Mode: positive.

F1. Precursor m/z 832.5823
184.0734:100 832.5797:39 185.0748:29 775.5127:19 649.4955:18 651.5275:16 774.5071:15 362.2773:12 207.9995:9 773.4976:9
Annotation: [M+H]+ of PC 40:7, C48H82NO8P. Retention time: 753 s.
Peaks:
  832.5797 = C48H83NO8P+ precursor
  651.5275 = C36H76O7P+
  649.4955 = C46H65O2+
  207.9995 = C5H7NO6P+

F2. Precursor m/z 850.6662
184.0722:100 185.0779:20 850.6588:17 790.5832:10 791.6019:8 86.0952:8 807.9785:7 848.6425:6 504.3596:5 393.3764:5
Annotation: [M+H]+ of PC O-42:5, C50H92NO7P (rule-based lipid annotation). Retention time: 766 s.
Peaks:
  850.6588 = C50H93NO7P+ precursor
  86.0952 = C5H12N+

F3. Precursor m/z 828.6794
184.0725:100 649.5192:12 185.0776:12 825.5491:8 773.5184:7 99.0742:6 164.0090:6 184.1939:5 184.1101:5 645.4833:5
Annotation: [M+H]+ of PC O-40:2, C48H94NO7P (rule-based lipid annotation). Retention time: 768 s.
Peaks:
  184.1101 = C13H14N+
  164.0090 = C4H7NO4P+

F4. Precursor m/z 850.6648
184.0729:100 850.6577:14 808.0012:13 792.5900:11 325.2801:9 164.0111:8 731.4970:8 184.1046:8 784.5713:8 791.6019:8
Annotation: ether phosphatidylcholine; PC O-42:5; C50H92NO7P; [M+H]+. Retention time: 772 s.

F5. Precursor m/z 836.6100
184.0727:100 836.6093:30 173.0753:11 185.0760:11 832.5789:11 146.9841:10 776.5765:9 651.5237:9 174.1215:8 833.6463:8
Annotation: The ion is C46H88NNaO8P+. Likely class: Glycerophospholipids. This ion alone may not settle the call. Retention time: 782 s.
Peaks:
  836.6093 = C46H88NNaO8P+ precursor
  146.9841 = C4H4O4P+

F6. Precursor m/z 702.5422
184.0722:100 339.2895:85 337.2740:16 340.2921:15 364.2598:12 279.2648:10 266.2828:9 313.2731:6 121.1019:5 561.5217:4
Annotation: The ion is C39H77NO7P+. Retention time: 789 s.
Peaks:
  561.5217 = C37H69O3+
  339.2895 = C24H37N+•
  337.2740 = C24H35N+•
  266.2828 = C18H36N+

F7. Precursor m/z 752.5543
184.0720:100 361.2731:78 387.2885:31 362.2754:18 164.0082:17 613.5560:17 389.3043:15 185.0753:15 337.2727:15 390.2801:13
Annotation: The ion is C43H79NO7P+. Retention time: 789 s.
Peaks:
  389.3043 = C28H39N+•
  387.2885 = C28H37N+•
  361.2731 = C26H35N+•

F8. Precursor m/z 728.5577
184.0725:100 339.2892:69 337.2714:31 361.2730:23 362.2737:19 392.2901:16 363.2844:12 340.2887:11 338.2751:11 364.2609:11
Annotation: Likely formula C41H78NO7P ([M+H]+, ion C41H79NO7P+). Retention time: 789 s.
Peaks:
  392.2901 = C20H43NO4P+
  364.2609 = C25H34NO+
  361.2730 = C26H35N+•
  339.2892 = C24H37N+•
  337.2714 = C21H37O3+

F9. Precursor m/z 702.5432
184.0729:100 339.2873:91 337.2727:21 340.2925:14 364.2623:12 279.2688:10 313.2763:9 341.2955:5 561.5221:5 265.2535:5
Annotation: The ion is C39H77NO7P+. Retention time: 790 s.
Peaks:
  561.5221 = C37H69O3+
  364.2623 = C25H34NO+
  339.2873 = C21H39O3+

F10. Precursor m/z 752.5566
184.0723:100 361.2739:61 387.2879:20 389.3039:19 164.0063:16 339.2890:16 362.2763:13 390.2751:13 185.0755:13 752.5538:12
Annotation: The ion is C43H79NO7P+. Likely class: Glycerophospholipids. Retention time: 793 s.
Peaks:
  752.5538 = C43H79NO7P+ precursor
  387.2879 = C25H39O3+
  361.2739 = C26H35N+•
  339.2890 = C24H37N+•

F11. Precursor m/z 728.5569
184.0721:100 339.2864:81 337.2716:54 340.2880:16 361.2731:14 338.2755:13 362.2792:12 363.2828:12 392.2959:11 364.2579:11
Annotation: The ion is C41H79NO7P+. Likely class: Glycerophospholipids. Retention time: 793 s.
Peaks:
  364.2579 = C18H39NO4P+
  362.2792 = C19H41NO3P+
  361.2731 = C26H35N+•
  339.2864 = C21H39O3+
  337.2716 = C21H37O3+

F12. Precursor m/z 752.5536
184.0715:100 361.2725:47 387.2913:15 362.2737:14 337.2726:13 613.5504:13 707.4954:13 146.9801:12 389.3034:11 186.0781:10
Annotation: The ion is C43H79NO7P+. Retention time: 795 s.
Peaks:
  707.4954 = C41H72O7P+ loss of C2H7N
  613.5504 = C41H73O3+
  389.3034 = C25H41O3+
  361.2725 = C23H37O3+
  337.2726 = C21H37O3+

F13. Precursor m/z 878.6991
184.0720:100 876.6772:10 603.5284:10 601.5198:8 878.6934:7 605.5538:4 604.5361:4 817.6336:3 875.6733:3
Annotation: ether phosphatidylcholine; PC O-44:5; C52H96NO7P; [M+H]+. Retention time: 797 s.
Peaks:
  878.6934 = C52H97NO7P+ precursor
  603.5284 = C39H71O4+

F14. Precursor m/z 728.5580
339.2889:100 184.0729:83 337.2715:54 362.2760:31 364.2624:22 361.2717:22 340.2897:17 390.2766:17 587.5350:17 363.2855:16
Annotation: The ion is C41H79NO7P+. Retention time: 800 s.
Peaks:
  587.5350 = C39H71O3+
  390.2766 = C27H36NO+
  363.2855 = C23H39O3+
  361.2717 = C23H37O3+
  339.2889 = C24H37N+•
  337.2715 = C21H37O3+

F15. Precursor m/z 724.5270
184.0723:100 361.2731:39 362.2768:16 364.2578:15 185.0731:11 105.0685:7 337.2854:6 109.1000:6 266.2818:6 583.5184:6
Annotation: The ion is C41H75NO7P+. Retention time: 805 s.
Peaks:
  583.5184 = C36H72O3P+
  364.2578 = C18H39NO4P+
  361.2731 = C26H35N+•
  337.2854 = C18H42O3P+
  266.2818 = C18H36N+
  109.1000 = C8H13+
  105.0685 = C8H9+

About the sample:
Source: Homo sapiens
Mass spectrometer: maXis
This injection: method: Bruker maXis Impact II, C18 reversed-phase LC-MS/MS; clinical group: cystic fibrosis; material: sputum; extract: ethyl acetate and methanol
Study: Longitudinal CF Sputum Samples
